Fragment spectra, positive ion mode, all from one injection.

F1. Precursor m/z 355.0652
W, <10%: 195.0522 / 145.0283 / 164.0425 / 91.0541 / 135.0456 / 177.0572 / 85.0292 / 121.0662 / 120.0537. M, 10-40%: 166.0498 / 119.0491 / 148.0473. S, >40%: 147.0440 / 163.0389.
C15H15O10+; most likely C15H14O10 as [M+H]+. No structure assigned. It comes off at 116 s.
Chance of each structure for C15H14O10 [M+H]+: O=C(O)CC(O)(C(=O)O)C(OC(=O)C=Cc1ccc(O)cc1)C(=O)O (0.48); not listed (0.52)
Peak formulas, by exact mass: 163.0389 = C9H7O3+; 147.0440 = C9H7O2+; 145.0283 = C9H5O2+; 119.0491 = C8H7O+; 91.0541 = C7H7+

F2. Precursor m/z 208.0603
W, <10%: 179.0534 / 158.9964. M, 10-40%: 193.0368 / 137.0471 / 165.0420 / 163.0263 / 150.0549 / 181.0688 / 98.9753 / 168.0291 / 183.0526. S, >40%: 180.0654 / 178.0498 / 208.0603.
The ion is C10H10NO4+. It comes off at 117 s.
Peak formulas, by exact mass: 208.0603 = precursor; 193.0368 = C9H7NO4+•; 183.0526 = C8H9NO4+•; 180.0654 = C9H10NO3+; 178.0498 = C9H8NO3+; 168.0291 = C7H6NO4+; 165.0420 = C8H7NO3+•; 163.0263 = C8H5NO3+•; 150.0549 = C8H8NO2+; 137.0471 = C7H7NO2+•

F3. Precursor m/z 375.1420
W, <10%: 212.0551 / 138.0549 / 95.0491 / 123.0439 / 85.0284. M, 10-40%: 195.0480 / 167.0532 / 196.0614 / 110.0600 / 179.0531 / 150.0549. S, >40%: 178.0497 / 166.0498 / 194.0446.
C15H23N2O9+; most likely C15H19NO9 as [M+NH4]+. No structure assigned. It comes off at 118 s.
Chance of each structure for C15H19NO9 [M+NH4]+: HMBOA + O-Hex, COc1ccc2c(c1)OC(OC1OC(CO)C(O)C(O)C1O)C(=O)N2 (0.40); COc1ccc2c(c1)OC(C1OC(CO)C(O)C(O)C1O)C(=O)N2O (0.03); not listed (0.57)
Peak formulas, by exact mass: 212.0551 = C9H10NO5+; 196.0614 = C9H10NO4+; 194.0446 = C9H8NO4+; 178.0497 = C9H8NO3+; 166.0498 = C8H8NO3+; 150.0549 = C8H8NO2+; 138.0549 = C7H8NO2+; 123.0439 = C7H7O2+; 110.0600 = C6H8NO+; 95.0491 = C6H7O+; 85.0284 = C4H5O2+

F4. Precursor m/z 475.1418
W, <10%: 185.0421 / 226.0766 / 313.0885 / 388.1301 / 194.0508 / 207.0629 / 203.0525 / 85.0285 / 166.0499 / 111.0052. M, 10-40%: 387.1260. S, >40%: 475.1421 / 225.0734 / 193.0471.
C18H28NaO13+; most likely C18H28O13 as [M+Na]+. No structure assigned. It comes off at 123 s.
Peak formulas, by exact mass: 475.1421 = precursor; 387.1260 = C15H24NaO10+; 313.0885 = C12H18NaO8+; 225.0734 = C9H14NaO5+; 207.0629 = C9H12NaO4+; 203.0525 = C6H12NaO6+; 193.0471 = C8H10NaO4+; 185.0421 = C6H10NaO5+; 111.0052 = C3H4NaO3+; 85.0285 = C4H5O2+

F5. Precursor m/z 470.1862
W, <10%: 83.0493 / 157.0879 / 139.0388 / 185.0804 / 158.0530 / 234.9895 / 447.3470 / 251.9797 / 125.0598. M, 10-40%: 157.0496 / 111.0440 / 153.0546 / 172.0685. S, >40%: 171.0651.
C18H32NO13+; most likely C18H28O13 as [M+NH4]+. No structure assigned. It comes off at 123 s.
Peak formulas, by exact mass: 171.0651 = C8H11O4+; 157.0496 = C7H9O4+; 153.0546 = C8H9O3+; 111.0440 = C6H7O2+; 83.0493 = C5H7O+

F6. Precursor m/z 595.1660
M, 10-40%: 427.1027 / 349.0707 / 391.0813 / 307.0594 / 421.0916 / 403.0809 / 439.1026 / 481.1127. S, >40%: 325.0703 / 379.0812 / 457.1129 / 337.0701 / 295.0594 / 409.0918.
Neutral formula C27H30O15 ([M+H]+); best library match Vicenin 2, SMILES O=c1cc(-c2ccc(O)cc2)oc2c(C3OC(CO)C(O)C(O)C3O)c(O)c(C3OC(CO)C(O)C(O)C3O)c(O)c12. The spectrum does not separate it from 5,7-dihydroxy-3-(4-hydroxyphenyl)-6,8-bis[3,4,5-trihydroxy-6-(hydroxymethyl)oxan-2-yl]chromen-4-one (O=c1c(-c2ccc(O)cc2)coc2c(C3OC(CO)C(O)C(O)C3O)c(O)c(C3OC(CO)C(O)C(O)C3O)c(O)c12). (Phenylpropanoids and polyketides > Flavonoids). It comes off at 125 s.
Peak formulas, by exact mass: 481.1127 = C25H21O10+; 457.1129 = C23H21O10+; 427.1027 = C22H19O9+; 337.0701 = C19H13O6+; 325.0703 = C18H13O6+; 307.0594 = C18H11O5+; 295.0594 = C17H11O5+

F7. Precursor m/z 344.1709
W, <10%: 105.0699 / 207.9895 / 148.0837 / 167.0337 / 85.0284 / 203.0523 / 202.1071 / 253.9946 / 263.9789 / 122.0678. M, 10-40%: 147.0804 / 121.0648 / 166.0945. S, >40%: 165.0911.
C16H26NO7+; most likely C16H22O7 as [M+NH4]+. No structure assigned. It comes off at 128 s.
Peak formulas, by exact mass: 165.0911 = C10H13O2+; 147.0804 = C10H11O+; 121.0648 = C8H9O+; 105.0699 = C8H9+

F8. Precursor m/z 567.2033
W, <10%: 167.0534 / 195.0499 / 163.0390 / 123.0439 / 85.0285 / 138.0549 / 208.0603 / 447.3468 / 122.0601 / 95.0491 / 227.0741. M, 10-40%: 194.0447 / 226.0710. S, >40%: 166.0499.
C22H35N2O15+; most likely C22H31NO15 as [M+NH4]+. No structure assigned. Likely class: Benzoxazines. It comes off at 128 s.
Chance of each structure for C22H31NO15 [M+NH4]+: COc1ccc2c(c1)OC(OC1OC(CO)C(O)C(OC3OC(CO)C(O)C(O)C3O)C1O)C(=O)N2OC (in silico) (0.07); COc1ccc2c(c1)OC(OC1OC(COC3OC(CO)C(O)C(O)C3O)C(O)C(O)C1O)C(=O)N2OC (in silico) (0.05); COc1ccc2c(c1)OC(OC1OC(CO)C(OC3OC(CO)C(O)C(O)C3O)C(O)C1O)C(=O)N2OC (in silico) (0.04); not listed (0.84)
Peak formulas, by exact mass: 226.0710 = C10H12NO5+; 194.0447 = C9H8NO4+; 166.0499 = C8H8NO3+

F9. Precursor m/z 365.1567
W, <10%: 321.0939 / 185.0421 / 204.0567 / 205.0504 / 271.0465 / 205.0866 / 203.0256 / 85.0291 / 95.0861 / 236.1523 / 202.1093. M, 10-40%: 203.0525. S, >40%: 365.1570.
C17H26NaO7+; most likely C17H26O7 as [M+Na]+. No structure assigned. It comes off at 129 s.
Chance of each structure for C17H26O7 [M+Na]+: CC(C)(CCc1ccc(O)cc1)OC1OC(CO)C(O)C(O)C1O (0.27); Jasmolone glucoside, CCC=CCC1=C(C)C(OC2OC(CO)C(O)C(O)C2O)CC1=O (0.04); not listed (0.69)
Peak formulas, by exact mass: 365.1570 = precursor; 321.0939 = C14H18NaO7+; 205.0866 = C12H13O3+; 203.0525 = C6H12NaO6+; 185.0421 = C6H10NaO5+; 85.0291 = C4H5O2+

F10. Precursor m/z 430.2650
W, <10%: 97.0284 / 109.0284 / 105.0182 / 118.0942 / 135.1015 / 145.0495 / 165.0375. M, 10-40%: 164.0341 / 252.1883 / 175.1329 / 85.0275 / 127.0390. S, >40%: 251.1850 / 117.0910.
The ion is C18H40NO10+. It comes off at 130 s.
Peak formulas, by exact mass: 251.1850 = C12H27O5+; 175.1329 = C9H19O3+; 164.0341 = C8H6NO3+; 145.0495 = C6H9O4+; 135.1015 = C6H15O3+; 127.0390 = C6H7O3+; 117.0910 = C6H13O2+; 109.0284 = C6H5O2+; 105.0182 = C3H5O4+; 97.0284 = C5H5O2+; 85.0275 = C4H5O2+

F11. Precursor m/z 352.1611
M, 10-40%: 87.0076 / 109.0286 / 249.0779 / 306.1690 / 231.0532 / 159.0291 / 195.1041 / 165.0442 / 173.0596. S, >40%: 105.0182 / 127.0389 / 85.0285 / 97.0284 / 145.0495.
C14H26NO9+; most likely C14H22O9 as [M+NH4]+. No structure assigned. It comes off at 131 s.
Peak formulas, by exact mass: 173.0596 = C11H9O2+; 159.0291 = C6H7O5+; 145.0495 = C6H9O4+; 127.0389 = C6H7O3+; 109.0286 = C6H5O2+; 105.0182 = C3H5O4+; 97.0284 = C5H5O2+; 87.0076 = C3H3O3+; 85.0285 = C4H5O2+

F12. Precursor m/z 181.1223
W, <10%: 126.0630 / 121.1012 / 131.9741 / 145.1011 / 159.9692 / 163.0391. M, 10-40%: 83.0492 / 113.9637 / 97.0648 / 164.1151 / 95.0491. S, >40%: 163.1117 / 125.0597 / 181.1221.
The ion is C11H17O2+. It comes off at 131 s.
Peak formulas, by exact mass: 181.1221 = precursor; 163.1117 = C11H15O+; 145.1011 = C11H13+; 125.0597 = C7H9O2+; 97.0648 = C6H9O+; 95.0491 = C6H7O+; 83.0492 = C5H7O+

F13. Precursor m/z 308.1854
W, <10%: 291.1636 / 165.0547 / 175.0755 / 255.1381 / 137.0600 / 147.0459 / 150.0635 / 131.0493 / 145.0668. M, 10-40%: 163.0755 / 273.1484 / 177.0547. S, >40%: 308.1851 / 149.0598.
The ion is C17H26NO4+. It comes off at 135 s.
Peak formulas, by exact mass: 308.1851 = precursor; 273.1484 = C17H21O3+; 255.1381 = C17H19O2+; 177.0547 = C10H9O3+; 175.0755 = C11H11O2+; 165.0547 = C9H9O3+; 163.0755 = C10H11O2+; 149.0598 = C9H9O2+; 137.0600 = C8H9O2+; 131.0493 = C9H7O+

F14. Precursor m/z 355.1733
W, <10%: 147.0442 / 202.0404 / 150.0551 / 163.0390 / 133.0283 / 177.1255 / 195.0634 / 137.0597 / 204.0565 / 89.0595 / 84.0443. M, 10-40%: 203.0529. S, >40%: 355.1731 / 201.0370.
C16H28NaO7+; most likely C16H28O7 as [M+Na]+. No structure assigned. It comes off at 135 s.
Peak formulas, by exact mass: 355.1731 = precursor; 203.0529 = C6H12NaO6+; 201.0370 = C6H10NaO6+; 163.0390 = C9H7O3+; 147.0442 = C9H7O2+

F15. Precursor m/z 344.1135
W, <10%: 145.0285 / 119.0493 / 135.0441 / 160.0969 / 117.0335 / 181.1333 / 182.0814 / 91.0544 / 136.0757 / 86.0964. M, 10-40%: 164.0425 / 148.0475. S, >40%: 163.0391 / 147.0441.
The ion is C18H18NO6+. It comes off at 138 s.
Peak formulas, by exact mass: 163.0391 = C9H7O3+; 147.0441 = C9H7O2+; 145.0285 = C9H5O2+; 135.0441 = C8H7O2+; 119.0493 = C8H7O+

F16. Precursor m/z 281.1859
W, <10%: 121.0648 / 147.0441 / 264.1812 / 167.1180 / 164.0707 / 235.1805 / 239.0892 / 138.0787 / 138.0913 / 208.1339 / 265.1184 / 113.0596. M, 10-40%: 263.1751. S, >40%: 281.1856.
The ion is C15H25N2O3+. It comes off at 139 s.
Peak formulas, by exact mass: 281.1856 = precursor; 263.1751 = C15H23N2O2+; 235.1805 = C14H23N2O+; 208.1339 = C12H18NO2+; 167.1180 = C9H15N2O+; 164.0707 = C9H10NO2+; 147.0441 = C9H7O2+; 138.0913 = C8H12NO+; 121.0648 = C8H9O+; 113.0596 = C6H9O2+

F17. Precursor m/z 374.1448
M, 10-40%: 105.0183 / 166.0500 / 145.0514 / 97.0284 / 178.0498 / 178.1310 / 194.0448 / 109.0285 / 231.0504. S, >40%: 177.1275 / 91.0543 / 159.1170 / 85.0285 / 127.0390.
The ion is C16H24NO9+. It comes off at 141 s.
Peak formulas, by exact mass: 231.0504 = C9H11O7+; 194.0448 = C9H8NO4+; 178.0498 = C9H8NO3+; 177.1275 = C12H17O+; 166.0500 = C8H8NO3+; 159.1170 = C12H15+; 127.0390 = C6H7O3+; 109.0285 = C6H5O2+; 105.0183 = C3H5O4+; 97.0284 = C5H5O2+; 91.0543 = C7H7+; 85.0285 = C4H5O2+

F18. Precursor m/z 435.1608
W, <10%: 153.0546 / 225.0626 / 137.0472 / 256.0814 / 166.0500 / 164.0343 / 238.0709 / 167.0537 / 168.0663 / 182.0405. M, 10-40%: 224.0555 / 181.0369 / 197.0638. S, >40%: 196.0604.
C17H27N2O11+; most likely C17H23NO11 as [M+NH4]+. No structure assigned. It comes off at 142 s.
Chance of each structure for C17H23NO11 [M+NH4]+: HDM2BOA-glucoside, COc1ccc2c(c1OC)OC(OC1OC(CO)C(O)C(O)C1O)C(=O)N2OC (0.48); not listed (0.52)
Peak formulas, by exact mass: 224.0555 = C10H10NO5+; 196.0604 = C9H10NO4+; 181.0369 = C8H7NO4+•; 153.0546 = C8H9O3+

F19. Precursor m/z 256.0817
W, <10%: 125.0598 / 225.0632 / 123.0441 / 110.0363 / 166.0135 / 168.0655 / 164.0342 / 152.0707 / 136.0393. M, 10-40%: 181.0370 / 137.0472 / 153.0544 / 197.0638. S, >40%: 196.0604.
C11H14NO6+; most likely C11H13NO6 as [M+H]+. No structure assigned. It comes off at 142 s.
Peak formulas, by exact mass: 196.0604 = C9H10NO4+; 181.0370 = C8H7NO4+•; 168.0655 = C8H10NO3+; 166.0135 = C7H4NO4+; 164.0342 = C8H6NO3+; 153.0544 = C8H9O3+; 152.0707 = C8H10NO2+; 137.0472 = C7H7NO2+•; 125.0598 = C7H9O2+; 123.0441 = C7H7O2+

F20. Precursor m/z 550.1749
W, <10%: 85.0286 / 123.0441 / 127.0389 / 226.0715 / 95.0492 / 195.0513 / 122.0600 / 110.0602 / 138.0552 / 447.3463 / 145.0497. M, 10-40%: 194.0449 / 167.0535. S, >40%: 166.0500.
The ion is C22H32NO15+. Likely class: Benzoxazines. It comes off at 144 s.
Peak formulas, by exact mass: 194.0449 = C9H8NO4+; 166.0500 = C8H8NO3+; 123.0441 = C7H7O2+; 85.0286 = C4H5O2+

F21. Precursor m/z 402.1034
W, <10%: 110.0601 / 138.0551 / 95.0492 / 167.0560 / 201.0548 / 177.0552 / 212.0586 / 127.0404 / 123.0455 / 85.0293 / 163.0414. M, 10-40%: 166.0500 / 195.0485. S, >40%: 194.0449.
C16H20NO11+; most likely C16H19NO11 as [M+H]+. No structure assigned. It comes off at 147 s.
Peak formulas, by exact mass: 194.0449 = C9H8NO4+; 166.0500 = C8H8NO3+; 138.0551 = C7H8NO2+; 110.0601 = C6H8NO+; 95.0492 = C6H7O+

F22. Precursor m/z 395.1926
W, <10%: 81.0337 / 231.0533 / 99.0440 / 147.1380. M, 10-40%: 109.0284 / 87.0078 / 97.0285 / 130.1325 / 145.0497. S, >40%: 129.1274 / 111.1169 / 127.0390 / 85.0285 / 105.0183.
C17H31O10+; most likely C17H30O10 as [M+H]+. No structure assigned. Likely class: Fatty Acyls. It comes off at 148 s.
Peak formulas, by exact mass: 147.1380 = C8H19O2+; 145.0497 = C6H9O4+; 129.1274 = C8H17O+; 127.0390 = C6H7O3+; 111.1169 = C8H15+; 109.0284 = C6H5O2+; 105.0183 = C3H5O4+; 99.0440 = C5H7O2+; 97.0285 = C5H5O2+; 87.0078 = C3H3O3+; 85.0285 = C4H5O2+; 81.0337 = C5H5O+

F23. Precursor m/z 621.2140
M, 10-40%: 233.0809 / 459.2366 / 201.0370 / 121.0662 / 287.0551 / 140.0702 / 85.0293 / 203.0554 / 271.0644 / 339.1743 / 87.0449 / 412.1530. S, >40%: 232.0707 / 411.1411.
C28H38NaO14+; most likely C28H38O14 as [M+Na]+. No structure assigned. It comes off at 151 s.
Chance of each structure for C28H38O14 [M+Na]+: COc1cc(C(OC2OC(CO)C(O)C(O)C2O)C(CO)Oc2c(OC)cc(C=CCO)cc2OC)cc(OC)c1O (0.09); COc1cc(C(O)C(COC2OC(CO)C(O)C(O)C2O)Oc2c(OC)cc(CC=CO)cc2OC)cc(OC)c1O (0.07); not listed (0.84)
Peak formulas, by exact mass: 411.1411 = C21H24NaO7+; 339.1743 = C25H23O+; 287.0551 = C15H11O6+; 271.0644 = C8H15O10+; 233.0809 = C13H13O4+; 232.0707 = C11H13NaO4+•; 203.0554 = C8H11O6+; 201.0370 = C6H10NaO6+; 87.0449 = C4H7O2+; 85.0293 = C4H5O2+

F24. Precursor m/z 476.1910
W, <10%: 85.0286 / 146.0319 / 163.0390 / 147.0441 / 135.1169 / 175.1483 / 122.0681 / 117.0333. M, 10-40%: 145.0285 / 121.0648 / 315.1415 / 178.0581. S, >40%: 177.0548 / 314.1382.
C24H30NO9+; most likely C24H29NO9 as [M+H]+. No structure assigned. Likely class: Organooxygen compounds. It comes off at 151 s.
Chance of each structure for C24H29NO9 [M+H]+: COc1cc(C=CC(=O)NCCc2ccc(O)cc2)ccc1OC1OC(CO)C(O)C(O)C1O (0.47); N-feruloyl tyramine-4-O-glucoside, COc1cc(C=CC(=O)NCCc2ccc(OC3OC(CO)C(O)C(O)C3O)cc2)ccc1O (0.30); not listed (0.23)
Peak formulas, by exact mass: 314.1382 = C18H20NO4+; 177.0548 = C10H9O3+; 145.0285 = C9H5O2+; 121.0648 = C8H9O+; 85.0286 = C4H5O2+

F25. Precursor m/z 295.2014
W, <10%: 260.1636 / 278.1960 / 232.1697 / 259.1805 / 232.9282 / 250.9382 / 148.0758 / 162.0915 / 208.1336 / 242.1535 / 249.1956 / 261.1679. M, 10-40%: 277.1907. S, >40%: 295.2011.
Formula C16H26N2O3 ([M+H]+), rings plus double bonds: 5. No structure assigned. It comes off at 152 s.
Peak formulas, by exact mass: 295.2011 = precursor; 277.1907 = C16H25N2O2+; 260.1636 = C16H22NO2+; 259.1805 = C16H23N2O+; 249.1956 = C15H25N2O+; 242.1535 = C16H20NO+; 232.1697 = C15H22NO+; 208.1336 = C12H18NO2+; 162.0915 = C10H12NO+; 148.0758 = C9H10NO+

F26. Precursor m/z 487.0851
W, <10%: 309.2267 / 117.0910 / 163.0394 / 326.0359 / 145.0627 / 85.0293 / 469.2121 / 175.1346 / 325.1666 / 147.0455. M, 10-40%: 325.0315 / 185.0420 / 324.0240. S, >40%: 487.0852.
[M+Na]+ of C21H20O12: Hyperoside, O=c1c(OC2OC(CO)C(O)C(O)C2O)c(-c2ccc(O)c(O)c2)oc2cc(O)cc(O)c12, or an isomer much like it. Likely class: Flavonoids. It comes off at 154 s.
Peak formulas, by exact mass: 487.0852 = precursor; 325.0315 = C15H10NaO7+; 324.0240 = C15H9NaO7+•; 185.0420 = C6H10NaO5+; 163.0394 = C9H7O3+; 145.0627 = C8H10NaO+; 117.0910 = C6H13O2+; 85.0293 = C4H5O2+

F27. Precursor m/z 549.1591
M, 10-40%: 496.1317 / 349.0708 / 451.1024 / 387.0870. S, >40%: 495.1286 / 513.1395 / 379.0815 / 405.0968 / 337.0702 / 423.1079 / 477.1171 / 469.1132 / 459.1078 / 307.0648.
C26H29O13+; most likely C26H28O13 as [M+H]+. No structure assigned. Likely class: Flavonoids. It comes off at 156 s.
Chance of each structure for C26H28O13 [M+H]+: CC1OC(c2c(O)c(C3OCC(O)C(O)C3O)c3oc(-c4ccc(O)cc4)cc(=O)c3c2O)C(O)C(O)C1O (in silico) (0.08); CC1OC(c2c(O)c(C3OCC(O)C(O)C3O)c(O)c3c(=O)cc(-c4ccc(O)cc4)oc23)C(O)C(O)C1O (in silico) (0.04); not listed (0.88)
Peak formulas, by exact mass: 513.1395 = C26H25O11+; 495.1286 = C26H23O10+; 477.1171 = C26H21O9+; 469.1132 = C24H21O10+; 459.1078 = C26H19O8+; 451.1024 = C24H19O9+; 423.1079 = C23H19O8+; 405.0968 = C23H17O7+; 387.0870 = C23H15O6+; 337.0702 = C19H13O6+; 307.0648 = C11H15O10+

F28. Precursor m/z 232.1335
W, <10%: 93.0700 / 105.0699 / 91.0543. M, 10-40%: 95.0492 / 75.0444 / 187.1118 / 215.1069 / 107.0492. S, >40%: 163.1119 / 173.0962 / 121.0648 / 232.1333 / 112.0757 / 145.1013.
The ion is C14H18NO2+. It comes off at 157 s.
Peak formulas, by exact mass: 232.1333 = precursor; 215.1069 = C14H15O2+; 187.1118 = C13H15O+; 173.0962 = C12H13O+; 163.1119 = C11H15O+; 145.1013 = C11H13+; 121.0648 = C8H9O+; 112.0757 = C6H10NO+; 107.0492 = C7H7O+; 105.0699 = C8H9+; 95.0492 = C6H7O+; 93.0700 = C7H9+; 91.0543 = C7H7+; 75.0444 = C3H7O2+

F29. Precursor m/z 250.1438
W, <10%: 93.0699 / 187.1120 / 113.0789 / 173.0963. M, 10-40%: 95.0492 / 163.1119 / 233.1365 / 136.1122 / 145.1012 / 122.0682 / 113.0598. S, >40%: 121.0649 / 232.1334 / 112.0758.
The ion is C14H20NO3+. It comes off at 157 s.
Peak formulas, by exact mass: 232.1334 = C14H18NO2+; 187.1120 = C13H15O+; 173.0963 = C12H13O+; 163.1119 = C11H15O+; 145.1012 = C11H13+; 136.1122 = C9H14N+; 121.0649 = C8H9O+; 113.0598 = C6H9O2+; 112.0758 = C6H10NO+; 95.0492 = C6H7O+; 93.0699 = C7H9+

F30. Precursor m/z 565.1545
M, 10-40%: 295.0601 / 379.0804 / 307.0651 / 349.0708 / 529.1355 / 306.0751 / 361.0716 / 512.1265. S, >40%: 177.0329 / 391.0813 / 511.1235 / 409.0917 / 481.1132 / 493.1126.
[M+H]+ of C26H28O14: O=c1cc(-c2ccc(O)cc2)oc2c(C3OC(CO)C(O)C(O)C3O)c(O)c(C3OC(CO)C(O)C3O)c(O)c12, or an isomer much like it. It comes off at 158 s.
Chance of each structure for C26H28O14 [M+H]+: Schaftoside, O=c1cc(-c2ccc(O)cc2)oc2c(C3OCC(O)C(O)C3O)c(O)c(C3OC(CO)C(O)C(O)C3O)c(O)c12 (0.09); Isoschaftoside, O=c1cc(-c2ccc(O)cc2)oc2c(C3OC(CO)C(O)C(O)C3O)c(O)c(C3OCC(O)C(O)C3O)c(O)c12 (0.08); O=c1cc(-c2ccc(O)cc2)oc2c(C3OC(CO)C(O)C(O)C3O)c(O)c(C3OC(CO)C(O)C3O)c(O)c12 (0.04); not listed (0.79)
Peak formulas, by exact mass: 529.1355 = C26H25O12+; 511.1235 = C26H23O11+; 493.1126 = C26H21O10+; 481.1132 = C25H21O10+; 307.0651 = C11H15O10+; 306.0751 = C15H14O7+•; 295.0601 = C17H11O5+

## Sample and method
Sample origin: Zea mays
Acquired on: Q-Exactive
Preparation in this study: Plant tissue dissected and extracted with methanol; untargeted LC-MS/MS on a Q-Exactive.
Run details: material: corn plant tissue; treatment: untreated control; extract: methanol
Study: Corn-Bacillus Interaction V
Repository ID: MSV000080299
